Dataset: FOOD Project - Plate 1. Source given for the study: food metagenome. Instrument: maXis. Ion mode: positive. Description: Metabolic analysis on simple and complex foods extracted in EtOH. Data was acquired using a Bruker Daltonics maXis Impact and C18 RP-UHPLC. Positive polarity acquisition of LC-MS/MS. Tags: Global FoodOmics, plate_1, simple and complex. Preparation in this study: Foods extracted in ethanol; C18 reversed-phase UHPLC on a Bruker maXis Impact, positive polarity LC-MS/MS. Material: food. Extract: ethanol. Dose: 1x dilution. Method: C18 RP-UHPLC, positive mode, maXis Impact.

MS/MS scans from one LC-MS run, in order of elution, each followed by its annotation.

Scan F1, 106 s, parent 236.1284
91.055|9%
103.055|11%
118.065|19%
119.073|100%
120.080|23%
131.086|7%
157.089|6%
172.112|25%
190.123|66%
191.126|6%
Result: C13H18NO3+; most likely C13H17NO3 as [M+H]+. No structure assigned. Confidence 0.95.
Assigned peaks: 91.055 = C7H7+; 103.055 = C8H7+; 118.065 = C8H8N+; 119.073 = C8H9N+•; 131.086 = C10H11+; 172.112 = C12H14N+ loss of CH2O2 + H2O; 190.123 = C12H16NO+ loss of CH2O2
Possible structures for C13H17NO3 [M+H]+ (probability): CC(=O)C(C)NC(Cc1ccccc1)C(=O)O (in silico) (19%); something else (81%)

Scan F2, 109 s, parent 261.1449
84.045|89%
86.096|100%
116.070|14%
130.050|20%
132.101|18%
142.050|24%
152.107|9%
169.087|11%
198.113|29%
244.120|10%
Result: Level 3: C11H20N2O5 | [M+H]+ | gamma-Glutamylleucine or isomer | C(=O)(O)C(N)CCC(O)=NC(CC(C)C)C(=O)O.
Assigned peaks: 84.045 = C4H6NO+; 86.096 = C5H12N+; 130.050 = C5H8NO3+; 132.101 = C6H14NO2+; 142.050 = C6H8NO3+; 152.107 = C9H14NO+; 198.113 = C10H16NO3+ loss of CH5NO2

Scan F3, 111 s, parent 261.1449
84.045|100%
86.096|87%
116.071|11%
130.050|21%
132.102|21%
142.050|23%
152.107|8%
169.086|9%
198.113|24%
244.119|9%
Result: Level 3: C11H20N2O5 | [M+H]+ | gamma-Glutamylleucine or isomer | CC(C)CC(N=C(O)CCC(N)C(=O)O)C(=O)O.
Assigned peaks: 84.045 = C4H6NO+; 86.096 = C5H12N+; 130.050 = C5H8NO3+; 132.102 = C6H14NO2+; 142.050 = C6H8NO3+; 152.107 = C9H14NO+; 198.113 = C10H16NO3+ loss of CH5NO2

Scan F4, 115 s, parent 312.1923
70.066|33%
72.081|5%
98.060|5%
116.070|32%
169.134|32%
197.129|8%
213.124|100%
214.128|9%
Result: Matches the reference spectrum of Val-pro-pro. Formula C15H25N3O4, ion [M+H]+, structure CC(C)C(N)C(=O)N1CCCC1C(=O)N1CCCC1C(=O)O.
Assigned peaks: 70.066 = C4H8N+ pyrrolinium (proline/pyrrolidine immonium); 72.081 = C4H10N+ valine immonium; 116.070 = C5H10NO2+ (piece *N1CCCC1C(=O)O); 169.134 = C9H17N2O+ (piece *C1CCCN1C(=O)C(N)C(C)C); 197.129 = C10H17N2O2+ (piece *C(=O)C1CCCN1C(=O)C(N)C(C)C); 213.124 = C10H17N2O3+ (piece *N1CCCC1C(=O)N1CCCC1C(=O)O)

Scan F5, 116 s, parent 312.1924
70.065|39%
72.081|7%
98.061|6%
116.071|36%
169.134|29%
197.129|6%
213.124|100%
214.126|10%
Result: [M+H]+ of Val-pro-pro (C15H25N3O4); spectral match. CC(C)C(N)C(=O)N1CCCC1C(=O)N1CCCC1C(=O)O.
Assigned peaks: 70.065 = C4H8N+ pyrrolinium (proline/pyrrolidine immonium); 72.081 = C4H10N+ valine immonium; 116.071 = C5H10NO2+ (piece *N1CCCC1C(=O)O); 169.134 = C9H17N2O+ (piece *C1CCCN1C(=O)C(N)C(C)C); 197.129 = C10H17N2O2+ (piece *C(=O)C1CCCN1C(=O)C(N)C(C)C); 213.124 = C10H17N2O3+ (piece *N1CCCC1C(=O)N1CCCC1C(=O)O)

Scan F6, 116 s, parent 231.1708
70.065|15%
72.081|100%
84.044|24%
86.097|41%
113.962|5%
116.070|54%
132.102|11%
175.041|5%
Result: C11H23N2O3+; most likely C11H22N2O3 as [M+H]+. No structure assigned. Confidence 0.98.
Assigned peaks: 70.065 = C4H8N+; 72.081 = C4H10N+; 84.044 = C4H6NO+; 86.097 = C5H12N+; 116.070 = C5H10NO2+; 132.102 = C6H14NO2+ loss of C5H9NO

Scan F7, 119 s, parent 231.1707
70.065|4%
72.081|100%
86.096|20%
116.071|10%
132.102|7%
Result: Ion formula C11H23N2O3+; adduct and structure open. Confidence 1.00.
Assigned peaks: 70.065 = C4H8N+; 72.081 = C4H10N+; 86.096 = C5H12N+; 116.071 = C5H10NO2+; 132.102 = C6H14NO2+ loss of C5H9NO

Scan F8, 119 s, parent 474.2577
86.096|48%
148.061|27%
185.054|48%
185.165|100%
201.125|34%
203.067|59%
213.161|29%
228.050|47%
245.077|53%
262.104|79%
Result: C20H36N5O8+; most likely C20H35N5O8 as [M+H]+. No structure assigned. Confidence 0.95.
Assigned peaks: 86.096 = C5H12N+; 148.061 = C5H10NO4+; 185.054 = C5H7N5O3+•; 185.165 = C10H21N2O+; 201.125 = C12H15N3+•; 203.067 = C7H11N2O5+; 213.161 = C11H21N2O2+; 228.050 = C9H10NO6+; 245.077 = C9H13N2O6+; 262.104 = C9H16N3O6+

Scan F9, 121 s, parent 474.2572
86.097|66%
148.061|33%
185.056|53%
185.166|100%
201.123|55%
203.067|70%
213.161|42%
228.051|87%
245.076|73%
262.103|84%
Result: C20H36N5O8+; most likely C20H35N5O8 as [M+H]+. No structure assigned. Confidence 0.95.
Assigned peaks: 86.097 = C5H12N+; 185.056 = C7H9N2O4+; 185.166 = C10H21N2O+; 201.123 = C9H17N2O3+; 203.067 = C7H11N2O5+; 213.161 = C11H21N2O2+; 228.051 = C9H10NO6+; 245.076 = C9H13N2O6+; 262.103 = C9H16N3O6+

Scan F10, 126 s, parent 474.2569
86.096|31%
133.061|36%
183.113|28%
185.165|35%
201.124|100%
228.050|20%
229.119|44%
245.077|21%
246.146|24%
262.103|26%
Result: C20H36N5O8+; most likely C20H35N5O8 as [M+H]+. No structure assigned. Confidence 0.95.
Assigned peaks: 86.096 = C5H12N+; 133.061 = C4H9N2O3+; 183.113 = C9H15N2O2+; 185.165 = C10H21N2O+; 201.124 = C9H17N2O3+; 228.050 = C9H10NO6+; 229.119 = C10H17N2O4+; 245.077 = C9H13N2O6+; 246.146 = C10H20N3O4+; 262.103 = C9H16N3O6+
Possible structures for C20H35N5O8 [M+H]+ (probability): CC(C)CC(NC(=O)C(NC(=O)C(N)CCC(=O)O)C(C)C)C(=O)NC(CC(N)=O)C(=O)O (in silico) (11%); CCC(C)C(NC(=O)C(NC(=O)C(N)CCC(=O)O)C(C)C)C(=O)NC(CC(N)=O)C(=O)O (in silico) (4%); something else (85%)

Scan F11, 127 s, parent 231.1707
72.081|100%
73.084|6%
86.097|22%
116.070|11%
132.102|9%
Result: C11H23N2O3+; most likely C11H22N2O3 as [M+H]+. No structure assigned. Likely class: Carboxylic acids and derivatives. Confidence 0.99.
Assigned peaks: 72.081 = C4H10N+; 86.097 = C5H12N+; 116.070 = C5H10NO2+; 132.102 = C6H14NO2+ loss of C5H9NO

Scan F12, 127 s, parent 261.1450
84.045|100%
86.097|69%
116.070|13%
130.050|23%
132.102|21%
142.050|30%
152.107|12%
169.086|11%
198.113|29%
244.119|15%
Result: Tentative: gamma-Glutamylleucine (C11H20N2O5, [M+H]+), CC(C)CC(N=C(O)CCC(N)C(=O)O)C(=O)O, or a close isomer.
Assigned peaks: 84.045 = C4H6NO+; 86.097 = C5H12N+; 130.050 = C5H8NO3+; 132.102 = C6H14NO2+; 142.050 = C6H8NO3+; 152.107 = C9H14NO+; 198.113 = C10H16NO3+ loss of CH5NO2

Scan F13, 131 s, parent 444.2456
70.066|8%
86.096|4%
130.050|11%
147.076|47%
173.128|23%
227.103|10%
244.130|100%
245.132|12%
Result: C19H34N5O7+; most likely C19H33N5O7 as [M+H]+. No structure assigned. Confidence 1.00.
Assigned peaks: 70.066 = C4H8N+; 86.096 = C5H12N+; 130.050 = C5H8NO3+; 147.076 = C5H11N2O3+; 173.128 = C8H17N2O2+; 227.103 = C10H15N2O4+; 244.130 = C10H18N3O4+
Possible structures for C19H33N5O7 [M+H]+ (probability): CCC(C)C(NC(=O)C(N)CO)C(=O)N1CCCC1C(=O)NC(CCC(N)=O)C(=O)O (in silico) (13%); CC(C)CC(NC(=O)C(N)CO)C(=O)N1CCCC1C(=O)NC(CCC(N)=O)C(=O)O (in silico) (6%); something else (81%)

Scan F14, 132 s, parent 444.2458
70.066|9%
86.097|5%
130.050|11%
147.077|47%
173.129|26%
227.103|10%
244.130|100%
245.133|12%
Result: C19H34N5O7+; most likely C19H33N5O7 as [M+H]+. No structure assigned. Confidence 1.00.
Assigned peaks: 70.066 = C4H8N+; 86.097 = C5H12N+; 130.050 = C5H8NO3+; 147.077 = C5H11N2O3+; 173.129 = C8H17N2O2+; 227.103 = C10H15N2O4+; 244.130 = C10H18N3O4+
Possible structures for C19H33N5O7 [M+H]+ (probability): CCC(C)C(NC(=O)C(N)CO)C(=O)N1CCCC1C(=O)NC(CCC(N)=O)C(=O)O (in silico) (13%); CC(C)CC(NC(=O)C(N)CO)C(=O)N1CCCC1C(=O)NC(CCC(N)=O)C(=O)O (in silico) (6%); something else (81%)

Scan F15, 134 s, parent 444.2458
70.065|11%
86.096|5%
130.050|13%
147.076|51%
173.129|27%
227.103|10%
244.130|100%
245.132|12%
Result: C19H34N5O7+; most likely C19H33N5O7 as [M+H]+. No structure assigned. Confidence 1.00.
Assigned peaks: 70.065 = C4H8N+; 86.096 = C5H12N+; 130.050 = C5H8NO3+; 147.076 = C5H11N2O3+; 173.129 = C8H17N2O2+; 227.103 = C10H15N2O4+; 244.130 = C10H18N3O4+
Possible structures for C19H33N5O7 [M+H]+ (probability): CCC(C)C(NC(=O)C(N)CO)C(=O)N1CCCC1C(=O)NC(CCC(N)=O)C(=O)O (in silico) (13%); CC(C)CC(NC(=O)C(N)CO)C(=O)N1CCCC1C(=O)NC(CCC(N)=O)C(=O)O (in silico) (6%); something else (81%)

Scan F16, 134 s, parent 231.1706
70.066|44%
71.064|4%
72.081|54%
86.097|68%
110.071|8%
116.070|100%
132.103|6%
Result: C11H23N2O3+; most likely C11H22N2O3 as [M+H]+. No structure assigned. Confidence 0.98.
Assigned peaks: 70.066 = C4H8N+; 72.081 = C4H10N+; 86.097 = C5H12N+; 116.070 = C5H10NO2+; 132.103 = C6H14NO2+ loss of C5H9NO

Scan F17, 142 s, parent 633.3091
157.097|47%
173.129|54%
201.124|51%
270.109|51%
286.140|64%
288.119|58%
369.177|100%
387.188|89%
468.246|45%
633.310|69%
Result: C26H45N6O12+; most likely C26H44N6O12 as [M+H]+. No structure assigned. Likely class: Carboxylic acids and derivatives. Confidence 1.00.
Assigned peaks: 157.097 = C7H13N2O2+; 173.129 = C8H17N2O2+; 201.124 = C9H17N2O3+; 270.109 = C11H16N3O5+; 286.140 = C12H20N3O5+; 288.119 = C11H18N3O6+; 633.310 = C26H45N6O12+ (precursor)
Possible structures for C26H44N6O12 [M+H]+ (probability): CC(C)C(N)C(=O)NCC(=O)NC(CCC(=O)O)C(=O)NC(C(=O)NC(C(=O)NC(CCC(=O)O)C(=O)O)C(C)C)C(C)O (in silico) (15%); something else (85%)

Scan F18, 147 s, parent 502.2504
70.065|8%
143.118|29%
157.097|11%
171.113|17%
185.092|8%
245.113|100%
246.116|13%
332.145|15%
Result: C21H36N5O9+; most likely C21H35N5O9 as [M+H]+. No structure assigned. Confidence 1.00.
Assigned peaks: 70.065 = C4H8N+; 143.118 = C7H15N2O+; 157.097 = C7H13N2O2+; 171.113 = C8H15N2O2+; 185.092 = C8H13N2O3+; 245.113 = C10H17N2O5+; 332.145 = C13H22N3O7+

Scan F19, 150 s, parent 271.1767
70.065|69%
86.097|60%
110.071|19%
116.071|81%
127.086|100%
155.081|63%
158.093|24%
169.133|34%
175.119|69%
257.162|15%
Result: Ion formula probably C12H23N4O3+. Confidence 0.54.
Assigned peaks: 70.065 = C4H8N+; 86.097 = C5H12N+; 110.071 = C5H8N3+; 116.071 = C5H10NO2+; 127.086 = C6H11N2O+; 155.081 = C7H11N2O2+; 158.093 = C6H12N3O2+; 169.133 = C9H17N2O+; 175.119 = C6H15N4O2+ loss of C6H8O; 257.162 = C11H21N4O3+ loss of CH2
Possible structures for C12H22N4O3 [M+H]+ (probability): CC(C)C(NC(=O)C1CCCN1C(=O)CN)C(N)=O (in silico) (13%); something else (87%)

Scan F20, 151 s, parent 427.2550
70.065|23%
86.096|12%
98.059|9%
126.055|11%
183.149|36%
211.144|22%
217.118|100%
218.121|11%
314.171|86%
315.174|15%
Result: C20H35N4O6+; most likely C20H34N4O6 as [M+H]+. No structure assigned. Confidence 0.97.
Assigned peaks: 70.065 = C4H8N+; 86.096 = C5H12N+; 98.059 = C5H8NO+; 126.055 = C6H8NO2+; 183.149 = C10H19N2O+; 211.144 = C11H19N2O2+; 217.118 = C9H17N2O4+; 314.171 = C14H24N3O5+
Possible structures for C20H34N4O6 [M+H]+ (probability): CC(C)CC(N)C(=O)N1CCCC1C(=O)N1CCCC1C(=O)NC(C(=O)O)C(C)O (in silico) (12%); CCC(C)C(N)C(=O)N1CCCC1C(=O)N1CCCC1C(=O)NC(C(=O)O)C(C)O (in silico) (8%); something else (80%)

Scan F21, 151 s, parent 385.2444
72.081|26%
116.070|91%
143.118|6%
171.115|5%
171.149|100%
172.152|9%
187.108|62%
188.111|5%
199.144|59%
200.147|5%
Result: C18H33N4O5+; most likely C18H32N4O5 as [M+H]+. No structure assigned. Likely class: Polypeptides. Confidence 0.99.
Assigned peaks: 72.081 = C4H10N+; 116.070 = C5H10NO2+; 143.118 = C7H15N2O+; 171.149 = C9H19N2O+; 187.108 = C8H15N2O3+; 199.144 = C10H19N2O2+
Possible structures for C18H32N4O5 [M+H]+ (probability): CC(NC(=O)C(NC(=O)C(N)C(C)C)C(C)C)C(=O)N1CCCC1C(=O)O (in silico) (22%); something else (78%)

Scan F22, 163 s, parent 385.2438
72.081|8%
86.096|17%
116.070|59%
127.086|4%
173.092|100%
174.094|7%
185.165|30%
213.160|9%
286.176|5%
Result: C18H33N4O5+; most likely C18H32N4O5 as [M+H]+. No structure assigned. Likely class: Polypeptides. Confidence 1.00.
Assigned peaks: 72.081 = C4H10N+; 86.096 = C5H12N+; 116.070 = C5H10NO2+; 127.086 = C6H11N2O+; 173.092 = C7H13N2O3+; 185.165 = C10H21N2O+; 213.160 = C11H21N2O2+; 286.176 = C13H24N3O4+ loss of C5H9NO

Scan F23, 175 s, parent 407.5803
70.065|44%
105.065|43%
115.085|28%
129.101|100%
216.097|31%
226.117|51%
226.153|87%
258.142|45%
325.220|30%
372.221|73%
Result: Unknown.

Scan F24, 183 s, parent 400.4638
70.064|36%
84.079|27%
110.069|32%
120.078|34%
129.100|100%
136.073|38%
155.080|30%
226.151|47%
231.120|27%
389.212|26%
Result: Not annotated.

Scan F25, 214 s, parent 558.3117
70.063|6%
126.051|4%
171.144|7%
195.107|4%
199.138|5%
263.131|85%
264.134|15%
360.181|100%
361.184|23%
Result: Unassigned.

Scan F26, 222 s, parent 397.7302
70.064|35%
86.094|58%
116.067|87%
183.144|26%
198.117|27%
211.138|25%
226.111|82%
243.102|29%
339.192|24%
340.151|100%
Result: Unknown.

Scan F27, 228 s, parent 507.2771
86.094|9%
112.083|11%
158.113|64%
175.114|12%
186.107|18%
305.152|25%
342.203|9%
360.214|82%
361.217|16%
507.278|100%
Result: No confident match or formula.

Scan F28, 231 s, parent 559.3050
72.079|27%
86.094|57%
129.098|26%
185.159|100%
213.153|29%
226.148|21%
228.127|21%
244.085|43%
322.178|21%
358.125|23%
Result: Not annotated.

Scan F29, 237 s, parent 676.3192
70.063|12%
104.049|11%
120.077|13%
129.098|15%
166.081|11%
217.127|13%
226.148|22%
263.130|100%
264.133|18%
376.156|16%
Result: No annotation.

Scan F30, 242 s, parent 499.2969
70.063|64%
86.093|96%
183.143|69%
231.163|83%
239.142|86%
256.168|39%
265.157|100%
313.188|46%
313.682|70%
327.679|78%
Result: Unknown.

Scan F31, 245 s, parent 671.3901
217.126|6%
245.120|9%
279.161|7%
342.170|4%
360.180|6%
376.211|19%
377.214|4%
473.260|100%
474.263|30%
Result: No confident match or formula.

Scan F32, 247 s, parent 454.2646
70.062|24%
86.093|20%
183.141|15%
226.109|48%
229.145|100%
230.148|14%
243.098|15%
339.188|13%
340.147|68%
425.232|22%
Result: No annotation.

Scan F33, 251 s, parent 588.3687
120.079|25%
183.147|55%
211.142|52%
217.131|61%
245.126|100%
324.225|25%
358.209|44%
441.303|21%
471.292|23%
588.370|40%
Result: Unknown.

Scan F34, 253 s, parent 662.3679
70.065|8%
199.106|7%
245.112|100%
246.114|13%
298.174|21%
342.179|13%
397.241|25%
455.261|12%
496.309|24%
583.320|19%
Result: No annotation.

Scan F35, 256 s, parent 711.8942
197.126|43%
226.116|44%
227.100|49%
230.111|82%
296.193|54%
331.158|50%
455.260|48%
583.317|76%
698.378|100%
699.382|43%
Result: Not annotated.

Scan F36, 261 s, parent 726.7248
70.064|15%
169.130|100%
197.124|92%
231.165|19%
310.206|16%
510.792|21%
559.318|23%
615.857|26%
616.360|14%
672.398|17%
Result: Unknown.

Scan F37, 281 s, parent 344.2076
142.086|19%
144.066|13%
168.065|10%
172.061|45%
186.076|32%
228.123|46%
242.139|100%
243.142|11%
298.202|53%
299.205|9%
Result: C17H30NO6+; most likely C17H29NO6 as [M+H]+. No structure assigned. Confidence 0.91.
Assigned peaks: 142.086 = C7H12NO2+; 144.066 = C6H10NO3+; 168.065 = C8H10NO3+; 172.061 = C7H10NO4+; 186.076 = C8H12NO4+; 228.123 = C11H18NO4+; 242.139 = C12H20NO4+; 298.202 = C16H28NO4+ loss of CH2O2
Possible structures for C17H29NO6 [M+H]+ (probability): CC(C)COC(=O)CC(C(=O)OCC(C)C)N1CCCC1C(=O)O (in silico) (5%); CCCCOC(=O)CC(C(=O)OCCCC)N1CCCC1C(=O)O (in silico) (5%); something else (90%)

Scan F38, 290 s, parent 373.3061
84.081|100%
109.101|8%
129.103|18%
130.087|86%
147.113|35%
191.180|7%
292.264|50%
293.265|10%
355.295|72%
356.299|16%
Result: C20H41N2O4+; most likely C20H40N2O4 as [M+H]+. No structure assigned. Confidence 0.99.
Assigned peaks: 84.081 = C5H10N+; 109.101 = C8H13+; 129.103 = C6H13N2O+; 130.087 = C6H12NO2+; 147.113 = C6H15N2O2+; 191.180 = C14H23+; 292.264 = C19H34NO+ loss of CH7NO3; 355.295 = C20H39N2O3+ loss of H2O
